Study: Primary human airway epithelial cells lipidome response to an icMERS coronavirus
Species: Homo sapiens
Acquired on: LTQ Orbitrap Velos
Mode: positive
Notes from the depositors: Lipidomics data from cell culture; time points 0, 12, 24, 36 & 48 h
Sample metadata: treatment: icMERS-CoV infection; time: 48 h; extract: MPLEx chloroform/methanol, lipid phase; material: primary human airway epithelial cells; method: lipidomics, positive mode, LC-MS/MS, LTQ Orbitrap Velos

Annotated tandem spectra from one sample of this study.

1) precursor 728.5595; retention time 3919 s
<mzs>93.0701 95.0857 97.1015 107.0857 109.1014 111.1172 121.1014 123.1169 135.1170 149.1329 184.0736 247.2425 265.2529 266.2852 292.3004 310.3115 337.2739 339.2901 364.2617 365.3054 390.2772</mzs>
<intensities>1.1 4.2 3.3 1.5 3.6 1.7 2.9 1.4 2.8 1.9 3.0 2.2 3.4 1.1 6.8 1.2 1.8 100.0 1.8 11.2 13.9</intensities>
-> Likely formula C41H78NO7P ([M+H]+, ion C41H79NO7P+). Class: Glycerophospholipids. Confidence 0.97.
Peak assignments: 390.2772: C20H41NO4P+ | 365.3054: C23H41O3+ | 339.2901: C21H39O3+ | 292.3004: C20H38N+ | 95.0857: C7H11+

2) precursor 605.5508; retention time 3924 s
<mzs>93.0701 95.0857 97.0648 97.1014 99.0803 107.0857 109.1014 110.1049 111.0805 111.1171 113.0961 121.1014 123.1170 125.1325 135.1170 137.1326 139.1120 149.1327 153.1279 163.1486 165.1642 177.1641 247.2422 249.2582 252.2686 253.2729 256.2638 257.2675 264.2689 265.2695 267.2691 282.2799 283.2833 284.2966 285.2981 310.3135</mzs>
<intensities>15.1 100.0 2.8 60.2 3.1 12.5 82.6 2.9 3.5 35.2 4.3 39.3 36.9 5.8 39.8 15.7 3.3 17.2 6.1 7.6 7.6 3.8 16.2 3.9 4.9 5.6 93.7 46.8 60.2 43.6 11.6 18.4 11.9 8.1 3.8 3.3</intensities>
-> The ion is C39H73O4+. Class: Glycerolipids. Confidence 1.00.
Peak assignments: 267.2691: C18H35O+ | 247.2422: C18H31+ | 165.1642: C12H21+ | 163.1486: C12H19+ | 153.1279: C10H17O+ | 149.1327: C11H17+ | 137.1326: C10H17+ | 135.1170: C10H15+ | 125.1325: C9H17+ | 123.1170: C9H15+ | 121.1014: C9H13+ | 113.0961: C7H13O+ | 111.1171: C8H15+ | 109.1014: C8H13+ | 107.0857: C8H11+ | 97.1014: C7H13+ | 95.0857: C7H11+ | 93.0701: C7H9+

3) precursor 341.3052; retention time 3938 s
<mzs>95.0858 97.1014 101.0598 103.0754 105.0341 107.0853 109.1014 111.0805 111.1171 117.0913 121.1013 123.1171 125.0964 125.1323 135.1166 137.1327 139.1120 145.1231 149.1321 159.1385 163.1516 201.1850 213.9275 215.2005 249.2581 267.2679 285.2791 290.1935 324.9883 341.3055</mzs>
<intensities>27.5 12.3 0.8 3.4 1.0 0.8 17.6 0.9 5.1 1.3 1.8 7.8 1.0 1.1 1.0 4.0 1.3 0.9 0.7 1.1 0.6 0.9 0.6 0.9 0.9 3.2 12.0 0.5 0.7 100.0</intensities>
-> The ion is C21H41O3+. Class: Glycerolipids. Possibly formed in the source. Confidence 1.00.
Peak assignments: 341.3055: C21H41O3+ (precursor) | 285.2791: C18H37O2+ (C3H4O lost) | 267.2679: C18H35O+ (C3H6O2 lost) | 139.1120: C9H15O+ | 137.1327: C10H17+ | 125.1323: C9H17+ | 123.1171: C9H15+ | 121.1013: C9H13+ | 117.0913: C6H13O2+ | 111.1171: C8H15+ | 109.1014: C8H13+ | 103.0754: C5H11O2+ | 97.1014: C7H13+ | 95.0858: C7H11+

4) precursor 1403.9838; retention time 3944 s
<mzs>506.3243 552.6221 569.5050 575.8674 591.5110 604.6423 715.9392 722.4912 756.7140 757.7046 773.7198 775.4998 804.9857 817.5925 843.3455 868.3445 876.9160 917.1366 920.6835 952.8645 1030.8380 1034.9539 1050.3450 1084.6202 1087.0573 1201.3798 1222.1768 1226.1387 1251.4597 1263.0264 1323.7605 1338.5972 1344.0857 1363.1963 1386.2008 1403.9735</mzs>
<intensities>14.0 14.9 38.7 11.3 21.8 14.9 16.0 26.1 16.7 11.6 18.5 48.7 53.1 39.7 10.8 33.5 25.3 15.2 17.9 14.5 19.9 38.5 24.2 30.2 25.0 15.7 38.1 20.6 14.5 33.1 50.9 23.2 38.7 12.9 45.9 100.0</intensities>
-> No confident match or formula.

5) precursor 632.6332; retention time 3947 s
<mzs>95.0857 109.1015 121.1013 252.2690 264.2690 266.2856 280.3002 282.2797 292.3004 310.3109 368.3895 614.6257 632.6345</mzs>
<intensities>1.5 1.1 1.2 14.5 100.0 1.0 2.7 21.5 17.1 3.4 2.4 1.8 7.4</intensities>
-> Fragments are those of a ceramide. Mass fits Cer 18:1;O2/24:0, C42H83NO3, as [M+H-H2O]+.
Peak assignments: 632.6345: C42H82NO2+ (precursor) | 292.3004: C20H38N+ | 282.2797: C18H36NO+ | 264.2690: C18H34N+ | 252.2690: C17H34N+

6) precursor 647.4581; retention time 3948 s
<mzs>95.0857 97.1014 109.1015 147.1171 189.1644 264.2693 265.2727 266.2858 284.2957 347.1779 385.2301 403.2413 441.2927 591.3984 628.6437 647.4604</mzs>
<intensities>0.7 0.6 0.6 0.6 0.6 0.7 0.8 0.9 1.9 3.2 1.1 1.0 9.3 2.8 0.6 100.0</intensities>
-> Likely formula C42H63O3P ([M+H]+, ion C42H64O3P+). Class: Benzene and substituted derivatives. Confidence 0.94.
Peak assignments: 647.4604: C42H64O3P+ (precursor) | 591.3984: C38H56O3P+ (C4H8 lost) | 403.2413: C24H36O3P+ | 347.1779: C20H28O3P+ | 189.1644: C14H21+ | 147.1171: C11H15+ | 109.1015: C8H13+ | 97.1014: C7H13+ | 95.0857: C7H11+
Possible structures for C42H63O3P [M+H]+ (probability): 41% Irgafos 168, CC(C)(C)c1ccc(OP(Oc2ccc(C(C)(C)C)cc2C(C)(C)C)Oc2ccc(C(C)(C)C)cc2C(C)(C)C)c(C(C)(C)C)c1 | 3% tris(3,5-ditert-butylphenyl) phosphite, CC(C)(C)c1cc(OP(Oc2cc(C(C)(C)C)cc(C(C)(C)C)c2)Oc2cc(C(C)(C)C)cc(C(C)(C)C)c2)cc(C(C)(C)C)c1 | 56% not listed

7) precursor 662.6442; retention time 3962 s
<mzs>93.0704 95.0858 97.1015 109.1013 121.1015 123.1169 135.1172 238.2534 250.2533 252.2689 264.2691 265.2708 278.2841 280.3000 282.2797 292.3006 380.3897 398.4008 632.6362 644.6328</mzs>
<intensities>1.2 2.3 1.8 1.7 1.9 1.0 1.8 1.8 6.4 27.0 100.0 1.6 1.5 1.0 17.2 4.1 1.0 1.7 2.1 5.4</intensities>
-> Fragments are those of a ceramide. Mass fits Cer 18:1;O2/25:1, C43H83NO3, as [M+H]+. Double-bond positions are not determined.
Peak assignments: 644.6328: C43H82NO2+ (H2O lost) | 292.3006: C20H38N+ | 282.2797: C18H36NO+ | 264.2691: C18H34N+ | 252.2689: C17H34N+ | 250.2533: C17H32N+

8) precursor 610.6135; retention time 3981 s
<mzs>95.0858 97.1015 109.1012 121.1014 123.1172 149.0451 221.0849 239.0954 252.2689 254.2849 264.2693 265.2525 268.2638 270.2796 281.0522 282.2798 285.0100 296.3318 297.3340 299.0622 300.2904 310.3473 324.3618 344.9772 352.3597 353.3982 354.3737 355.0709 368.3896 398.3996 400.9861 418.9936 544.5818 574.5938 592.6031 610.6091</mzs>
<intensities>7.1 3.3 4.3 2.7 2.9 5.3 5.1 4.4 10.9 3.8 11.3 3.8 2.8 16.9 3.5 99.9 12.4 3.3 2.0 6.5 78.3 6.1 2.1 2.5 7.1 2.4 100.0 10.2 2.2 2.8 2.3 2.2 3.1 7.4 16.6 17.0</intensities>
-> [M+H]+ of Cer 39:0;O2, C39H79NO3. Confidence 0.93.
Peak assignments: 610.6091: C39H80NO3+ (precursor) | 592.6031: C39H78NO2+ (H2O lost) | 574.5938: C39H76NO+ (2 H2O lost) | 354.3737: C23H48NO+ | 352.3597: C23H46NO+ | 310.3473: C21H44N+ | 300.2904: C18H38NO2+ | 282.2798: C18H36NO+ | 270.2796: C17H36NO+ | 264.2693: C18H34N+ | 252.2689: C17H34N+ | 109.1012: C8H13+ | 95.0858: C7H11+

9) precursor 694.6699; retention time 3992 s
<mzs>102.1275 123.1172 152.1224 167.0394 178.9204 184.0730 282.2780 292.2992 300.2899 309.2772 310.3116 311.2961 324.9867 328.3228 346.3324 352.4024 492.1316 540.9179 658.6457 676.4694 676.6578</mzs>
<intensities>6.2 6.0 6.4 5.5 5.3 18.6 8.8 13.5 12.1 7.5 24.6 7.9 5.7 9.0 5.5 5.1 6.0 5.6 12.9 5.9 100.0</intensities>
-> Likely formula C44H87NO4 ([M+H]+, ion C44H88NO4+). Class: Sphingolipids. Confidence 1.00.
Peak assignments: 676.6578: C44H86NO3+ (H2O lost) | 346.3324: C20H44NO3+ | 328.3228: C20H42NO2+ | 311.2961: C20H39O2+ | 310.3116: C20H40NO+ | 300.2899: C18H38NO2+ | 292.2992: C20H38N+ | 123.1172: C9H15+ | 102.1275: C6H16N+

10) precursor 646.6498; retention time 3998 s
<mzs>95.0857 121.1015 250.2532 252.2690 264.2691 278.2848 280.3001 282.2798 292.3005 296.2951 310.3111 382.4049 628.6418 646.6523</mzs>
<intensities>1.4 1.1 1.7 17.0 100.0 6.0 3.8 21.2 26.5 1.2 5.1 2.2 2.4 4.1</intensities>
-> Level 3: Cer 18:1;O2/25:0 | C43H85NO3 | [M+H-H2O]+.
Peak assignments: 646.6523: C43H84NO2+ (precursor) | 310.3111: C20H40NO+ | 292.3005: C20H38N+ | 282.2798: C18H36NO+ | 278.2848: C19H36N+ | 264.2691: C18H34N+ | 252.2690: C17H34N+

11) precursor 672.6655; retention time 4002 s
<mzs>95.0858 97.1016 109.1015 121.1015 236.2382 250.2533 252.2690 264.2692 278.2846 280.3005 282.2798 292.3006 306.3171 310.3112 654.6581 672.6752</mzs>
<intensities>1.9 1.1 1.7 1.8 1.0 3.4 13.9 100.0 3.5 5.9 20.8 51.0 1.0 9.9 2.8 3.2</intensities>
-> Fragments are those of a ceramide. Mass fits Cer 45:2;O2, C45H87NO3, as [M+H-H2O]+.
Peak assignments: 310.3112: C20H40NO+ | 292.3006: C20H38N+ | 282.2798: C18H36NO+ | 280.3005: C19H38N+ | 264.2692: C18H34N+ | 252.2690: C17H34N+

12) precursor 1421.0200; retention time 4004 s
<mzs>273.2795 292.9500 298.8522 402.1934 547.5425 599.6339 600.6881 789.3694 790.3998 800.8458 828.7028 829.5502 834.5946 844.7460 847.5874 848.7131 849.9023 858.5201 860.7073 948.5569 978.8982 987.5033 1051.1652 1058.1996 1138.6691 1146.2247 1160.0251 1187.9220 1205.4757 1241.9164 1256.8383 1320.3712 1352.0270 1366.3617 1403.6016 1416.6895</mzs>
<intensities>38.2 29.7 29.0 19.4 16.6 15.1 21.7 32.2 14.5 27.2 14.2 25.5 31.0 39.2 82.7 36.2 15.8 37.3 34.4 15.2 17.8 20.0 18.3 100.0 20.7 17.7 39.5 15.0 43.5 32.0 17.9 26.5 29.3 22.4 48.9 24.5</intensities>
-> Not annotated.

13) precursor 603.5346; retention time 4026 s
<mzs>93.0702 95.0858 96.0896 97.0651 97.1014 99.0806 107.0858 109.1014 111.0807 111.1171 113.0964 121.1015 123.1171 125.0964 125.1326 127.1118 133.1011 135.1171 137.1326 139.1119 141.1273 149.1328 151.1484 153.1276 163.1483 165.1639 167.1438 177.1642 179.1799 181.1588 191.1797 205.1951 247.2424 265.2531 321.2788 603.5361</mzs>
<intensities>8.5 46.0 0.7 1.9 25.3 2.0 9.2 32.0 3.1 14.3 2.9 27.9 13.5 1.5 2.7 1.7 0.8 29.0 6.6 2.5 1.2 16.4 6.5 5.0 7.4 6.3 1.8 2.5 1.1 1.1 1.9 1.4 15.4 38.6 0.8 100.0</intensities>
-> Likely formula C39H72O5 ([M+H-H2O]+, ion C39H71O4+). Confidence 0.96.
Peak assignments: 603.5361: C39H71O4+ (precursor) | 265.2531: C18H33O+ | 247.2424: C18H31+ | 191.1797: C14H23+ | 177.1642: C13H21+ | 165.1639: C12H21+ | 163.1483: C12H19+ | 153.1276: C10H17O+ | 151.1484: C11H19+ | 149.1328: C11H17+ | 139.1119: C9H15O+ | 137.1326: C10H17+ | 135.1171: C10H15+ | 125.1326: C9H17+ | 123.1171: C9H15+ | 121.1015: C9H13+ | 113.0964: C7H13O+ | 111.1171: C8H15+ | 111.0807: C7H11O+ | 109.1014: C8H13+ | 107.0858: C8H11+ | 99.0806: C6H11O+ | 97.1014: C7H13+ | 97.0651: C6H9O+ | 95.0858: C7H11+ | 93.0702: C7H9+

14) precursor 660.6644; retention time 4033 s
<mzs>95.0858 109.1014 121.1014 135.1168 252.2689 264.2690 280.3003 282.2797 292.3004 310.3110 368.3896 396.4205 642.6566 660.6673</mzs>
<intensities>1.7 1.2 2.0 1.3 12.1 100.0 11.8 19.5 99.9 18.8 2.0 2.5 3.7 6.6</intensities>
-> The ion is C44H86NO2+. Class: Sphingolipids. Confidence 1.00.
Peak assignments: 660.6673: C44H86NO2+ (precursor) | 310.3110: C20H40NO+ | 292.3004: C20H38N+ | 282.2797: C18H36NO+ | 280.3003: C19H38N+ | 264.2690: C18H34N+ | 252.2689: C17H34N+

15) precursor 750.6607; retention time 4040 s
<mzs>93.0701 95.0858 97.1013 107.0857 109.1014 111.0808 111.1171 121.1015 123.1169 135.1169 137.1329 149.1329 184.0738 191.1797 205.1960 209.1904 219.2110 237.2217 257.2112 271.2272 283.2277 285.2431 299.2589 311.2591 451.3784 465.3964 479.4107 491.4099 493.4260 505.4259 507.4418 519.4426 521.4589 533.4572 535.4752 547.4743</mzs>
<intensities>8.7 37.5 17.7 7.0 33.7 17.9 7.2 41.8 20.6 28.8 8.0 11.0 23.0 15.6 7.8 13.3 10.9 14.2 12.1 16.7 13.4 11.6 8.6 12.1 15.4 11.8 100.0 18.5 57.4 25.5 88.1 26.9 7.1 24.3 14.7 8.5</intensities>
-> Level 3: TG 43:2 | C46H84O6 | [M+NH4]+. Only the total of carbons and double bonds is known.
Peak assignments: 547.4743: C35H63O4+ | 535.4752: C34H63O4+ | 533.4572: C34H61O4+ | 521.4589: C33H61O4+ | 519.4426: C33H59O4+ | 507.4418: C32H59O4+ | 505.4259: C32H57O4+ | 493.4260: C31H57O4+ | 491.4099: C31H55O4+ | 479.4107: C30H55O4+ | 465.3964: C29H53O4+ | 451.3784: C28H51O4+ | 311.2591: C19H35O3+ | 299.2589: C18H35O3+ | 285.2431: C17H33O3+ | 283.2277: C17H31O3+ | 271.2272: C16H31O3+ | 257.2112: C15H29O3+ | 237.2217: C16H29O+ | 219.2110: C16H27+ | 209.1904: C14H25O+ | 205.1960: C15H25+ | 191.1797: C14H23+ | 149.1329: C11H17+ | 137.1329: C10H17+ | 135.1169: C10H15+ | 123.1169: C9H15+ | 121.1015: C9H13+ | 111.1171: C8H15+ | 111.0808: C7H11O+ | 109.1014: C8H13+ | 107.0857: C8H11+ | 97.1013: C7H13+ | 95.0858: C7H11+ | 93.0701: C7H9+

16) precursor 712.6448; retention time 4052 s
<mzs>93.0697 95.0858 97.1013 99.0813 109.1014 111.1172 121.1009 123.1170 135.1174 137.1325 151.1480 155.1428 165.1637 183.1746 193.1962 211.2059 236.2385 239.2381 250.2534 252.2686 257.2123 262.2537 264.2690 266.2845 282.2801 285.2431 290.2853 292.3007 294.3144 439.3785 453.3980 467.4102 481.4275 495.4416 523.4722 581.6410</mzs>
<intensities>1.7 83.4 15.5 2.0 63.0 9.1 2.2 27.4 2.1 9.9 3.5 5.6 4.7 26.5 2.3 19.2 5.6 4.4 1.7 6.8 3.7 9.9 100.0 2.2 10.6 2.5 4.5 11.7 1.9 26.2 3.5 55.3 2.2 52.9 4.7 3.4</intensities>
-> The ion is C43H86NO6+. Confidence 1.00.
Peak assignments: 523.4722: C33H63O4+ | 495.4416: C31H59O4+ | 467.4102: C29H55O4+ | 439.3785: C27H51O4+ | 292.3007: C20H38N+ | 290.2853: C20H36N+ | 282.2801: C18H36NO+ | 264.2690: C18H34N+ | 262.2537: C18H32N+ | 252.2686: C17H34N+ | 239.2381: C16H31O+ | 236.2385: C16H30N+ | 211.2059: C14H27O+ | 183.1746: C12H23O+ | 165.1637: C12H21+ | 155.1428: C10H19O+ | 137.1325: C10H17+ | 123.1170: C9H15+ | 111.1172: C8H15+ | 109.1014: C8H13+ | 97.1013: C7H13+ | 95.0858: C7H11+

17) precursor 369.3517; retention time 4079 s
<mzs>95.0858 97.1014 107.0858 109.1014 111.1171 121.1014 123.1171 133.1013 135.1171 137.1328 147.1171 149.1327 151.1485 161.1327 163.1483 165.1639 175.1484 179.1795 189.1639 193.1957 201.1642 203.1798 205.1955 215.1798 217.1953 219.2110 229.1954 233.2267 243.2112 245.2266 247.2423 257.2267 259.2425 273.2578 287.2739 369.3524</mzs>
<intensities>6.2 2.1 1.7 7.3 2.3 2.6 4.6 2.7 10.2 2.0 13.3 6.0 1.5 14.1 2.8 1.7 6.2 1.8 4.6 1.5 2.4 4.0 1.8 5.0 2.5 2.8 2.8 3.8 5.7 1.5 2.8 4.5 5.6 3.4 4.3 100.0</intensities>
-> The ion is C27H45+. Class: Steroids and steroid derivatives. Confidence 1.00.
Peak assignments: 369.3524: C27H45+ (precursor) | 287.2739: C21H35+ (C6H10 lost) | 273.2578: C20H33+ (C7H12 lost) | 259.2425: C19H31+ | 257.2267: C19H29+ | 247.2423: C18H31+ | 245.2266: C18H29+ | 243.2112: C18H27+ | 233.2267: C17H29+ | 229.1954: C17H25+ | 219.2110: C16H27+ | 217.1953: C16H25+ | 215.1798: C16H23+ | 205.1955: C15H25+ | 203.1798: C15H23+ | 201.1642: C15H21+ | 193.1957: C14H25+ | 189.1639: C14H21+ | 179.1795: C13H23+ | 175.1484: C13H19+ | 165.1639: C12H21+ | 163.1483: C12H19+ | 161.1327: C12H17+ | 151.1485: C11H19+ | 149.1327: C11H17+ | 147.1171: C11H15+ | 137.1328: C10H17+ | 135.1171: C10H15+ | 133.1013: C10H13+ | 123.1171: C9H15+ | 121.1014: C9H13+ | 111.1171: C8H15+ | 109.1014: C8H13+ | 107.0858: C8H11+ | 97.1014: C7H13+ | 95.0858: C7H11+

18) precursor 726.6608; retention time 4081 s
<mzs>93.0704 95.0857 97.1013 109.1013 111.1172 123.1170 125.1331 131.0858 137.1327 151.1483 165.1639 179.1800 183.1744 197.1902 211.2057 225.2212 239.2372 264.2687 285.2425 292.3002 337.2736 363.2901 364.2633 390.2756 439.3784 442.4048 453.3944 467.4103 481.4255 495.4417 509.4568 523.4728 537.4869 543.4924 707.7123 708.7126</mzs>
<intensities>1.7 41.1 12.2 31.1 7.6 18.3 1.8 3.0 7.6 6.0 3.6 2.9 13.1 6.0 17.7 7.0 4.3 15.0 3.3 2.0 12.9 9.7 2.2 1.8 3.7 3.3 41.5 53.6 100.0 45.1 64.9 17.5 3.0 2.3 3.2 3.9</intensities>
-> [M+NH4]+ of TG 41:0, C44H84O6 (rule-based lipid annotation).
Peak assignments: 523.4728: C33H63O4+ | 509.4568: C32H61O4+ | 495.4417: C31H59O4+ | 481.4255: C30H57O4+ | 467.4103: C29H55O4+ | 453.3944: C28H53O4+ | 363.2901: C23H39O3+ | 337.2736: C21H37O3+ | 264.2687: C18H34N+ | 239.2372: C16H31O+ | 225.2212: C15H29O+ | 211.2057: C14H27O+ | 197.1902: C13H25O+ | 183.1744: C12H23O+ | 151.1483: C11H19+ | 137.1327: C10H17+ | 123.1170: C9H15+ | 111.1172: C8H15+ | 109.1013: C8H13+ | 97.1013: C7H13+ | 95.0857: C7H11+
